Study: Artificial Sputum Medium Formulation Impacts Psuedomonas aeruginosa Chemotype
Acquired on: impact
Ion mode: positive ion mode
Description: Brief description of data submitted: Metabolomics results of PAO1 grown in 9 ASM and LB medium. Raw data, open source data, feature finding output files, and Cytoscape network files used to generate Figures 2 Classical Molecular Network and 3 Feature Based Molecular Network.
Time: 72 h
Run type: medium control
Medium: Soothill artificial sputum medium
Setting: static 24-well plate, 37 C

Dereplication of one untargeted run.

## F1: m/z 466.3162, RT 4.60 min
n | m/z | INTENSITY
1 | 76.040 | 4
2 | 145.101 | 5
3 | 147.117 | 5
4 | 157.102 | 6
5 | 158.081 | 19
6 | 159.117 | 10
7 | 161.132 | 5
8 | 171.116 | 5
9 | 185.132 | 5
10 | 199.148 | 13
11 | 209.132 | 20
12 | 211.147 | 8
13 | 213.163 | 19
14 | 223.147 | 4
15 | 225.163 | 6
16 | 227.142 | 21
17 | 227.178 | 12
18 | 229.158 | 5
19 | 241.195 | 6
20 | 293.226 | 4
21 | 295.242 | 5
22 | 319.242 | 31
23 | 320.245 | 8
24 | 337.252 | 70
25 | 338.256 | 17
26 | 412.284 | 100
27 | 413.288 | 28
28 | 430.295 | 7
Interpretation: glycocholic acid, C26H43NO6, [M+H]+, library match (level 2). SMILES CC(CCC(=O)NCC(=O)O)C1CCC2C3C(O)CC4CC(O)CCC4(C)C3CC(O)C12C. Class: Steroids and steroid derivatives.
Peak assignments: m/z 430.295 C26H40NO4+ loss of 2 H2O; m/z 412.284 C26H38NO3+ loss of 3 H2O; m/z 337.252 C24H33O+; m/z 319.242 C24H31+; m/z 241.195 C18H25+; m/z 227.178 C17H23+; m/z 227.142 C16H19O+; m/z 225.163 C17H21+; m/z 223.147 C17H19+; m/z 213.163 C16H21+; m/z 211.147 C16H19+; m/z 209.132 C16H17+; m/z 199.148 C15H19+; m/z 185.132 C14H17+; m/z 161.132 C12H17+; m/z 159.117 C12H15+; m/z 158.081 C7H12NO3+; m/z 157.102 C12H13+; m/z 147.117 C11H15+; m/z 145.101 C11H13+; m/z 76.040 C2H6NO2+

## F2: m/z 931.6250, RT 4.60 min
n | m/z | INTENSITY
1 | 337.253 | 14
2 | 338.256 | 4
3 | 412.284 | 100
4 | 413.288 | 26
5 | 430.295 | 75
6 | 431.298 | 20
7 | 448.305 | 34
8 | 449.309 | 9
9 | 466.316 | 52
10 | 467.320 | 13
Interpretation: Composition C52H87N2O12+; not identified further. Likely class: Steroids and steroid derivatives.
Peak assignments: m/z 466.316 C26H44NO6+; m/z 448.305 C26H42NO5+; m/z 430.295 C26H40NO4+; m/z 412.284 C26H38NO3+; m/z 337.253 C24H33O+

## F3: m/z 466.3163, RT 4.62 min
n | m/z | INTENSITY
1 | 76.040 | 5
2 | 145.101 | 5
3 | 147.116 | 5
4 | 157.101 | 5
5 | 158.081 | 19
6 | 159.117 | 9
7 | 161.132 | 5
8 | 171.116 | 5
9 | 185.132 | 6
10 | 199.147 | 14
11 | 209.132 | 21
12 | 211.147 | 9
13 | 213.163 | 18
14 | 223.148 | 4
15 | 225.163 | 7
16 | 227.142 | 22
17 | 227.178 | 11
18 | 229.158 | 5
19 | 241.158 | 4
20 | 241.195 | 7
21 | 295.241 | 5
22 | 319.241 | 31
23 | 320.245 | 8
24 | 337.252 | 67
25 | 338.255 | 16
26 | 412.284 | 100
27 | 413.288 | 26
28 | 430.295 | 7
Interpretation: Neutral formula C26H43NO6 ([M+H]+); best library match glycocholic acid, SMILES CC(CCC(=O)NCC(=O)O)C1CCC2C3C(O)CC4CC(O)CCC4(C)C3CC(O)C12C. (Lipids and lipid-like molecules > Steroids and steroid derivatives).
Peak assignments: m/z 430.295 C26H40NO4+ loss of 2 H2O; m/z 412.284 C26H38NO3+ loss of 3 H2O; m/z 337.252 C24H33O+; m/z 319.241 C24H31+; m/z 241.195 C18H25+; m/z 227.178 C17H23+; m/z 227.142 C16H19O+; m/z 225.163 C17H21+; m/z 223.148 C17H19+; m/z 213.163 C16H21+; m/z 209.132 C16H17+; m/z 199.147 C15H19+; m/z 185.132 C14H17+; m/z 171.116 C13H15+; m/z 161.132 C12H17+; m/z 159.117 C12H15+; m/z 158.081 C7H12NO3+; m/z 157.101 C12H13+; m/z 147.116 C11H15+; m/z 145.101 C11H13+; m/z 76.040 C2H6NO2+

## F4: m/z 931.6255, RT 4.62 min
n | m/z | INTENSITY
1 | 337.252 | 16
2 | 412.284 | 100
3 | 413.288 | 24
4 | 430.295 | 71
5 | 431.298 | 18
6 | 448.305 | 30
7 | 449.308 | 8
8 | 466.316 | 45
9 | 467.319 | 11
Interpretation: Composition C52H87N2O12+; not identified further. Likely class: Steroids and steroid derivatives.
Peak assignments: m/z 466.316 C26H44NO6+; m/z 448.305 C26H42NO5+; m/z 430.295 C26H40NO4+; m/z 412.284 C26H38NO3+; m/z 337.252 C24H33O+

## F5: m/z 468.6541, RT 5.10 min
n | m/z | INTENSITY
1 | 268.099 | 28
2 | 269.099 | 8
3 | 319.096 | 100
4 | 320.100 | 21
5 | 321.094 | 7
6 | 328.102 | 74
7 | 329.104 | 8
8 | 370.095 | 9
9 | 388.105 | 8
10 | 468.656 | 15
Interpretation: Not annotated.

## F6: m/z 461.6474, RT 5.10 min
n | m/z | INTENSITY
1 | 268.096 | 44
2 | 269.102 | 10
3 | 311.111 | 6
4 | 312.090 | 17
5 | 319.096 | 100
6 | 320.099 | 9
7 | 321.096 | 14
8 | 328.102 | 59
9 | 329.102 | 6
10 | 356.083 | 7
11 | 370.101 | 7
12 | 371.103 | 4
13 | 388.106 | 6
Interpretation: Unassigned.

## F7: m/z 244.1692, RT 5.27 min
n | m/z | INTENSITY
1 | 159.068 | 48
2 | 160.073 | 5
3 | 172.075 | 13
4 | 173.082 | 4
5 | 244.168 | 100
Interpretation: Best structure, with high confidence: HHQ, CCCCCCCc1cc(=O)c2ccccc2[nH]1 (C16H21NO, [M+H]+). Likely class: Quinolines and derivatives.
Peak assignments: m/z 244.168 C16H22NO+ (precursor); m/z 172.075 C11H10NO+ loss of C5H12; m/z 159.068 C10H9NO+•
Ranked candidates for C16H21NO [M+H]+: HHQ, CCCCCCCc1cc(=O)c2ccccc2[nH]1 (1.00); other (0.00)

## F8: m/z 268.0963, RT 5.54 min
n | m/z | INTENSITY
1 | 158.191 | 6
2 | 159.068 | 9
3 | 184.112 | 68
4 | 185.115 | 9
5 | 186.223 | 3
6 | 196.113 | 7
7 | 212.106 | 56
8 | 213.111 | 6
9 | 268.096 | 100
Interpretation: Composition C16H14NO3+; not identified further. Likely class: Coumarins and derivatives.
Peak assignments: m/z 268.096 C16H14NO3+ (precursor); m/z 212.106 C14H14NO+ loss of C2O2; m/z 196.113 C14H14N+ loss of C2O3; m/z 184.112 C13H14N+ loss of C3O3; m/z 159.068 C10H9NO+•
Ranked candidates for C16H15NO4 [M+H-H2O]+: Coumarin 343, O=C(O)c1cc2cc3c4c(c2oc1=O)CCCN4CCC3 (0.30); other (0.70)

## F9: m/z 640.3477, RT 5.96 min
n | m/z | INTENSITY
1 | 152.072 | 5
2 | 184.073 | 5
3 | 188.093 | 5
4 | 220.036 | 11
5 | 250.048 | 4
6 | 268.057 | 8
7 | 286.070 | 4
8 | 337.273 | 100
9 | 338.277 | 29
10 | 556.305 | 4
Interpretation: Ion C29H55NO12P+, likely [M+H]+ of C29H54NO12P; structure open. Likely class: Glycerophospholipids.
Peak assignments: m/z 556.305 C28H47NO8P+ loss of CH8O4; m/z 337.273 C21H37O3+; m/z 268.057 C8H15NO7P+; m/z 250.048 C8H13NO6P+; m/z 220.036 C7H11NO5P+; m/z 188.093 C8H14NO4+
Ranked candidates for C29H54NO12P [M+H]+: CCCCCC=CCC=CCCCCCCCC(=O)OC(CO)COP(=O)(O)OCCNCC1(O)OCC(O)C(O)C1O (0.19); CCCCCC=CCC=CCCCCCCCC(=O)OCC(O)COP(=O)(O)OCCNCC1(O)OCC(O)C(O)C1O (0.18); other (0.63)

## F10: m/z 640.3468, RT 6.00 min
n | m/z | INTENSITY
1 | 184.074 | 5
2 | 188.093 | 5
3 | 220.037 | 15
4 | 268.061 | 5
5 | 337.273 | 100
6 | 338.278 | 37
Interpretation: Ion C29H55NO12P+, likely [M+H]+ of C29H54NO12P; structure open. Likely class: Glycerophospholipids.
Peak assignments: m/z 337.273 C21H37O3+; m/z 268.061 C15H10NO4+; m/z 220.037 C7H11NO5P+
Ranked candidates for C29H54NO12P [M+H]+: CCCCCC=CCC=CCCCCCCCC(=O)OC(CO)COP(=O)(O)OCCNCC1(O)OCC(O)C(O)C1O (0.19); CCCCCC=CCC=CCCCCCCCC(=O)OCC(O)COP(=O)(O)OCCNCC1(O)OCC(O)C(O)C1O (0.18); other (0.63)

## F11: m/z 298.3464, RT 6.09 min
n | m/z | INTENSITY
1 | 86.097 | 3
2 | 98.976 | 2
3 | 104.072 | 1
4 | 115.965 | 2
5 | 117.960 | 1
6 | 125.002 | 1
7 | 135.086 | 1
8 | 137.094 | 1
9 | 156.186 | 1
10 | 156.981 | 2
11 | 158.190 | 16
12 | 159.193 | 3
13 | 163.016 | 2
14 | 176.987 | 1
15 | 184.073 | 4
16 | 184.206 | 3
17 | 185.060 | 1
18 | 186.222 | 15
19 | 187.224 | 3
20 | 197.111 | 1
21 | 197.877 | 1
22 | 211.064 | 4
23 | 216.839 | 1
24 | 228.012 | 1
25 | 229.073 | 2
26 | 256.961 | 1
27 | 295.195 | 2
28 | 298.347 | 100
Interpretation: Composition C20H44N+; not identified further. Likely class: Organonitrogen compounds.
Peak assignments: m/z 298.347 C20H44N+ (precursor); m/z 186.222 C12H28N+; m/z 184.206 C12H26N+; m/z 158.190 C10H24N+

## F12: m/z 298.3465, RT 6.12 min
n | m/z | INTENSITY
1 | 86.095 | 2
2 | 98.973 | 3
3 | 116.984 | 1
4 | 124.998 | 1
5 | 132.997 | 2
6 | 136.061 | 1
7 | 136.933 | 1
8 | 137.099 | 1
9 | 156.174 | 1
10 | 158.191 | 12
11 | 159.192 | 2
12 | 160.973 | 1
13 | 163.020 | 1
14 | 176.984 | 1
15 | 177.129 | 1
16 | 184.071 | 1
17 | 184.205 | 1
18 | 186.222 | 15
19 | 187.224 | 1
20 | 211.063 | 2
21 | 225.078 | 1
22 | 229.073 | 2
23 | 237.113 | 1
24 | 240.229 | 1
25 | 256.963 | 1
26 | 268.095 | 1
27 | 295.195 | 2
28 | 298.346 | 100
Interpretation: Composition C20H44N+; not identified further. Likely class: Organonitrogen compounds.
Peak assignments: m/z 298.346 C20H44N+ (precursor); m/z 186.222 C12H28N+; m/z 184.205 C12H26N+; m/z 158.191 C10H24N+; m/z 156.174 C10H22N+

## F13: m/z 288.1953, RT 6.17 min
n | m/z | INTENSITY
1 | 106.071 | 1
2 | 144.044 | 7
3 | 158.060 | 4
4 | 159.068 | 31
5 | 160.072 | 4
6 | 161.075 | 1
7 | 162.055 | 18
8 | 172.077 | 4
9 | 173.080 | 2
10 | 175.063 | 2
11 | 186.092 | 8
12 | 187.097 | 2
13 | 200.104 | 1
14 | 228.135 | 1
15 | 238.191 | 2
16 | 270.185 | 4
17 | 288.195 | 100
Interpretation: Composition C18H26NO2+; not identified further. Likely class: Quinolines and derivatives.
Peak assignments: m/z 288.195 C18H26NO2+ (precursor); m/z 270.185 C18H24NO+ loss of H2O; m/z 186.092 C12H12NO+; m/z 162.055 C9H8NO2+; m/z 159.068 C10H9NO+•; m/z 158.060 C10H8NO+; m/z 144.044 C9H6NO+

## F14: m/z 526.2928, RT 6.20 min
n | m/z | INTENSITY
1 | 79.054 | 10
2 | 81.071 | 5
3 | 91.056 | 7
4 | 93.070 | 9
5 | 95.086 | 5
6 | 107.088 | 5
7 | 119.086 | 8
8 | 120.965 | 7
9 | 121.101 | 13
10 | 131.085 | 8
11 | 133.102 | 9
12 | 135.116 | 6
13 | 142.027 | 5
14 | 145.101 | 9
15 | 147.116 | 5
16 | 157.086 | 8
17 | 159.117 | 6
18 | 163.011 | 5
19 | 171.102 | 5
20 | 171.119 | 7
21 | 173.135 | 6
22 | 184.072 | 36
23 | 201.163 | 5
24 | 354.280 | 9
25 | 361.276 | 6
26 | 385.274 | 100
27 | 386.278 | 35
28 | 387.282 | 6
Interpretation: Composition C27H45NO7P+; not identified further. Likely class: Glycerophospholipids.
Peak assignments: m/z 385.274 C25H37O3+; m/z 354.280 C24H36NO+; m/z 201.163 C15H21+; m/z 171.102 C9H15O3+; m/z 159.117 C12H15+; m/z 157.086 C8H13O3+; m/z 147.116 C11H15+; m/z 145.101 C11H13+; m/z 142.027 C2H9NO4P+; m/z 135.116 C10H15+; m/z 133.102 C10H13+; m/z 131.085 C10H11+; m/z 121.101 C9H13+; m/z 119.086 C9H11+; m/z 95.086 C7H11+; m/z 93.070 C7H9+; m/z 79.054 C6H7+

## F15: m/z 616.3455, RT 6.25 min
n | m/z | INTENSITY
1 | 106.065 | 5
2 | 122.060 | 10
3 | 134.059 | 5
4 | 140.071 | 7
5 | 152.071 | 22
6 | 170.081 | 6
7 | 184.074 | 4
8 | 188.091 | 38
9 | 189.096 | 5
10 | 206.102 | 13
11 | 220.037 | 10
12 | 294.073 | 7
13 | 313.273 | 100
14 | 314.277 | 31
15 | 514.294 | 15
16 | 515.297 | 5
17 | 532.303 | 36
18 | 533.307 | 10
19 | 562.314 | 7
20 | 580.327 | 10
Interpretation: Ion C27H55NO12P+, likely [M+H]+ of C27H54NO12P; structure open. Likely class: Glycerophospholipids.
Peak assignments: m/z 580.327 C27H51NO10P+ loss of 2 H2O; m/z 562.314 C27H49NO9P+ loss of 3 H2O; m/z 532.303 C26H47NO8P+ loss of CH8O4; m/z 514.294 C26H45NO7P+; m/z 313.273 C19H37O3+; m/z 294.073 C10H17NO7P+; m/z 220.037 C7H11NO5P+; m/z 206.102 C8H16NO5+; m/z 188.091 C8H14NO4+; m/z 170.081 C8H12NO3+; m/z 152.071 C8H10NO2+; m/z 140.071 C7H10NO2+; m/z 134.059 C8H8NO+; m/z 122.060 C7H8NO+; m/z 106.065 C7H8N+
Ranked candidates for C27H54NO12P [M+H]+: CCCCCCCCCCCCCCCC(=O)OCC(O)COP(=O)(O)OCCNCC1(O)OCC(O)C(O)C1O (0.41); CCCCCCCCCCCCCCCC(=O)OC(CO)COP(=O)(O)OCCNCC1(O)OCC(O)C(O)C1O (0.13); other (0.46)

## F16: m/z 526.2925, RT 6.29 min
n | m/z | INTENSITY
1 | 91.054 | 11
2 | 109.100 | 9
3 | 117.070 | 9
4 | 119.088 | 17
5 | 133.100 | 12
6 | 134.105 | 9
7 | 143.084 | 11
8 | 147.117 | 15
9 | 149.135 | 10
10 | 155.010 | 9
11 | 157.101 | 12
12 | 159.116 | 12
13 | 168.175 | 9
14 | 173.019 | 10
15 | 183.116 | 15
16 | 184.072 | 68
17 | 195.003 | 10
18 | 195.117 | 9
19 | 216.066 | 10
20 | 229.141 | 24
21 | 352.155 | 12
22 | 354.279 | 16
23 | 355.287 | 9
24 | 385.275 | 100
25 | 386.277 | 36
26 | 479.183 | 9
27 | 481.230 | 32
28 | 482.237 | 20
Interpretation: Composition C27H45NO7P+; not identified further. Likely class: Glycerophospholipids.
Peak assignments: m/z 385.275 C25H37O3+; m/z 354.279 C24H36NO+; m/z 216.066 C12H10NO3+; m/z 195.117 C15H15+; m/z 183.116 C14H15+; m/z 168.175 C11H22N+; m/z 159.116 C12H15+; m/z 157.101 C12H13+; m/z 155.010 C3H8O5P+; m/z 147.117 C11H15+; m/z 117.070 C9H9+; m/z 91.054 C7H7+

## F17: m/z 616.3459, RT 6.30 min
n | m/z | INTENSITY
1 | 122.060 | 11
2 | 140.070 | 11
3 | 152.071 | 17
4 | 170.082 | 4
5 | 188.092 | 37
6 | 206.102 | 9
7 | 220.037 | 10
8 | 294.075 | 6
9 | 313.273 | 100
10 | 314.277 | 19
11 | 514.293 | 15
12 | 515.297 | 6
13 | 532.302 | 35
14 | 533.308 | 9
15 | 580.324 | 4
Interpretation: Ion C27H55NO12P+, likely [M+H]+ of C27H54NO12P; structure open. Likely class: Glycerophospholipids.
Peak assignments: m/z 580.324 C27H51NO10P+ loss of 2 H2O; m/z 532.302 C26H47NO8P+ loss of CH8O4; m/z 514.293 C26H45NO7P+; m/z 313.273 C19H37O3+; m/z 220.037 C7H11NO5P+; m/z 206.102 C8H16NO5+; m/z 188.092 C8H14NO4+; m/z 170.082 C8H12NO3+; m/z 152.071 C8H10NO2+; m/z 140.070 C7H10NO2+; m/z 122.060 C7H8NO+
Ranked candidates for C27H54NO12P [M+H]+: CCCCCCCCCCCCCCCC(=O)OCC(O)COP(=O)(O)OCCNCC1(O)OCC(O)C(O)C1O (0.41); CCCCCCCCCCCCCCCC(=O)OC(CO)COP(=O)(O)OCCNCC1(O)OCC(O)C(O)C1O (0.13); other (0.46)

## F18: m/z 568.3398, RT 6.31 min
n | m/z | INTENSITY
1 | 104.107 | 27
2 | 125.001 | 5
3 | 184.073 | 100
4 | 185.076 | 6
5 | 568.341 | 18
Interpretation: [M+H]+ of LPC 22:6, C30H50NO7P (rule-based lipid annotation).
Peak assignments: m/z 568.341 C30H51NO7P+ (precursor); m/z 125.001 C2H6O4P+; m/z 104.107 C5H14NO+

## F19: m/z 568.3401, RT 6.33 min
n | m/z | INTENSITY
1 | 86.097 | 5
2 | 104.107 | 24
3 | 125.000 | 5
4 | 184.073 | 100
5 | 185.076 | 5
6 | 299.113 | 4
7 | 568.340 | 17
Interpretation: LPC 22:6, C30H50NO7P, [M+H]+; lysophosphatidylcholine by its class-specific fragments.
Peak assignments: m/z 568.340 C30H51NO7P+ (precursor); m/z 125.000 C2H6O4P+; m/z 104.107 C5H14NO+; m/z 86.097 C5H12N+

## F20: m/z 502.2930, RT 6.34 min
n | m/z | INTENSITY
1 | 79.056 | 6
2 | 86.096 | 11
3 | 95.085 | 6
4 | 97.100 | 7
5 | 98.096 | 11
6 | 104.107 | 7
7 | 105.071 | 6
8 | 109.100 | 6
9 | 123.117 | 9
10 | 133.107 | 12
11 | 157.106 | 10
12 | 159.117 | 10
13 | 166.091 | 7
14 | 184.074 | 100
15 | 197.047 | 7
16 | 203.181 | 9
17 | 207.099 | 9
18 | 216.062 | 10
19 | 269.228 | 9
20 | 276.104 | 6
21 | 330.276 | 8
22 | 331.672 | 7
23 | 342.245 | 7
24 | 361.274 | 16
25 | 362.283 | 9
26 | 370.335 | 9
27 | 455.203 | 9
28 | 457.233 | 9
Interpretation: Ion formula probably C25H45NO7P+. Likely class: Glycerophospholipids.
Peak assignments: m/z 457.233 C23H38O7P+ loss of C2H7N; m/z 362.283 C19H41NO3P+; m/z 361.274 C23H37O3+; m/z 203.181 C15H23+; m/z 159.117 C12H15+; m/z 123.117 C9H15+; m/z 105.071 C8H9+; m/z 104.107 C5H14NO+; m/z 98.096 C6H12N+; m/z 95.085 C7H11+; m/z 86.096 C5H12N+

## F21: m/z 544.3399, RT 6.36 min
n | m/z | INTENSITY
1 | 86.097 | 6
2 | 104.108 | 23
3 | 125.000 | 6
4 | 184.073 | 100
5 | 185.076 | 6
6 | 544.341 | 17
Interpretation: [M+H]+ of LPC 20:4, C28H50NO7P (rule-based lipid annotation).
Peak assignments: m/z 125.000 C2H6O4P+; m/z 104.108 C5H14NO+; m/z 86.097 C5H12N+

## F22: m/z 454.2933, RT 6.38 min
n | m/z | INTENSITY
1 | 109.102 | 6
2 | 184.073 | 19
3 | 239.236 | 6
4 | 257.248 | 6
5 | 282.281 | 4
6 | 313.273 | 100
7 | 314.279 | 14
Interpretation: Composition C21H45NO7P+; not identified further. Likely class: Glycerophospholipids.
Peak assignments: m/z 313.273 C19H37O3+; m/z 257.248 C16H33O2+; m/z 239.236 C16H31O+; m/z 109.102 C8H13+
